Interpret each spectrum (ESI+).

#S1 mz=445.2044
187.1100 68 C13H15O+
193.0842 92 C11H13O3+
211.1123 37
217.1164 30
247.1309 161 C15H19O3+
248.1380 52
265.1424 999 C15H21O4+
266.1466 120
Interpretation: Level 3: C21H32O10 | [M+H]+ | O=C(O)C=C(C)C=CC1(O)C2(C)COC1(C)CC(OC1OC(CO)C(O)C(O)C1O)C2 or isomer. Compound class: Lipids and lipid-like molecules / Prenol lipids. Elutes at 2.5 min.

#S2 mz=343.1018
97.0285 40
137.0579 32
140.0448 43
163.0729 142 C10H11O2+
178.9988 31
179.0672 30
181.0495 999 C9H9O4+
181.1217 38
182.0553 126
199.0549 118
227.1232 33
295.1363 41
309.1597 35
325.0901 262 C15H17O8+ (H2O lost)
326.1017 73
327.1513 42
341.2034 50
343.1050 303
Interpretation: The ion is C15H19O9+. (p = 0.99). Elutes at 3.3 min.

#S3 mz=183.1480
100.0750 66 C5H10NO+ (C5H9N lost)
156.1381 656 C9H18NO+ (HCN lost)
157.1436 31
177.9780 39
183.1479 999 C10H19N2O+ (precursor)
Interpretation: Ion C10H19N2O+, likely [M+H]+ of C10H18N2O; structure open. (p = 0.96). Elutes at 3.3 min.

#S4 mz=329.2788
226.2156 999 C14H28NO+
227.2202 135
329.2795 226 C18H37N2O3+ (precursor)
Interpretation: The ion is C18H37N2O3+. (p = 0.99). Elutes at 4.3 min.
Possible structures (probability): carboxymethyl-[2-(dodecanoylamino)ethyl]-dimethylazanium, CCCCCCCCCCCC(=O)NCC[N+](C)(C)CC(=O)[O-] as [M+H]+, p=0.25; carboxymethyl-dimethyl-[3-(undecanoylamino)propyl]azanium, CCCCCCCCCCC(=O)NCCC[N+](C)(C)CC(=O)O as [M]+, p=0.08; other, p=0.67

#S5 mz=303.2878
89.0590 563
107.0701 999 C4H11O3+
259.2386 197
282.0481 132
283.2659 194
303.2852 73 C18H39O3+ (precursor)
Interpretation: Ion C18H39O3+, likely [M+H]+ of C18H38O3; structure open. (p = 0.93). Elutes at 7.5 min.
Possible structures for C18H38O3 [M+H]+ (probability): 2-(2-tetradecoxyethoxy)ethanol, CCCCCCCCCCCCCCOCCOCCO, p=0.48; other, p=0.52

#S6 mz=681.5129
177.1112 77 C8H17O4+
221.1361 31
227.1435 34
311.2921 999 C20H39O2+
312.2962 185
313.2935 32
679.4492 36
681.5070 164 C36H73O11+ (precursor)
Interpretation: Ion C36H73O11+, likely [M+H]+ of C36H72O11; structure open. Likely class: Fatty Acyls. (p = 0.94). Elutes at 8.2 min.
Possible structures for C36H72O11 [M+H]+ (probability): CCCCCCCCCCCCCCCCCC(=O)OCCOCCOCCOCCOCCOCCOCCOCCOCCO, p=0.47; other, p=0.53

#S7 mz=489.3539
101.0725 37
133.0949 26
189.0913 31
193.0828 34 C9H14NaO3+
196.1386 17
199.1463 21
205.0880 31
207.0974 21 C10H16NaO3+
225.1611 27
233.1122 517 C12H18NaO3+
234.1159 171
235.1286 130 C12H20NaO3+
236.1265 41
251.1314 16
254.2876 25
271.2378 30
284.2606 28
303.2375 21
349.1964 31 C18H30NaO5+
374.2695 19
377.2184 21
411.3630 22
413.3122 34
431.3832 22
470.0935 26
487.2944 16
487.3454 97
489.3526 999 C28H50NaO5+ (precursor)
Interpretation: Ion C28H50NaO5+, likely [M+Na]+ of C28H50O5; structure open. (p = 0.92). Elutes at 8.4 min.

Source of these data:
Species: Homo sapiens
Instrument: maXis
Preparation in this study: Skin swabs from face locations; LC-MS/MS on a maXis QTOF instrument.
Time: day 1, 0 hours after first use
Material: facial skin swab
Treatment: Colgate facial cleanser
Dataset: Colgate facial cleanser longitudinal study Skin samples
Keywords: Facial cleanser, skin, temporal
Accession: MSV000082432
